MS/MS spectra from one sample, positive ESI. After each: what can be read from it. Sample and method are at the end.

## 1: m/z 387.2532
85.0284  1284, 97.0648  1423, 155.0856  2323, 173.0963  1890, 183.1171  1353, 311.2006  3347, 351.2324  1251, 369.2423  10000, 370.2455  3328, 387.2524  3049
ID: Composition C24H35O4+; not identified further. May be an in-source fragment. Confidence 1.00. Retention 267 s.
Peak formulas, by exact mass: 387.2524 C24H35O4+ precursor | 369.2423 C24H33O3+ (H2O lost) | 351.2324 C24H31O2+ (2 H2O lost) | 311.2006 C21H27O2+ (C3H8O2 lost) | 183.1171 C14H15+ | 173.0963 C12H13O+ | 155.0856 C12H11+ | 97.0648 C6H9O+ | 85.0284 C4H5O2+

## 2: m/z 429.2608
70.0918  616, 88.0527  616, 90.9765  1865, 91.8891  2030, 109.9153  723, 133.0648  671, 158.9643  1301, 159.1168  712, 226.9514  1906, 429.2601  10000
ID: Not annotated. Retention 279 s.

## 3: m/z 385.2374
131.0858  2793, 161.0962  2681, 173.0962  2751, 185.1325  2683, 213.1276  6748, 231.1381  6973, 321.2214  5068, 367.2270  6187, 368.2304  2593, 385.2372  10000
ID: Composition C24H33O4+; not identified further. Confidence 1.00. Retention 261 s.
Chance of each structure for C24H32O4 [M+H]+: CC(CCC(=O)O)C1CCC2C3C=CC4=CC(=O)CCC4(C)C3CC(=O)C12C: 23% | none of these: 77%
Peak formulas, by exact mass: 385.2372 C24H33O4+ precursor | 367.2270 C24H31O3+ (H2O lost) | 321.2214 C23H29O+ (CH2O2 + H2O lost) | 231.1381 C15H19O2+ | 213.1276 C15H17O+ | 185.1325 C14H17+ | 173.0962 C12H13O+ | 161.0962 C11H13O+ | 131.0858 C10H11+

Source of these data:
Organism or sample type: Homo sapiens
Acquired on: Q Exactive
This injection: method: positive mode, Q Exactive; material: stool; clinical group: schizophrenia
Study: Schizophrenia and aging study
Tags: Metabolomics, Stool, LC/MS
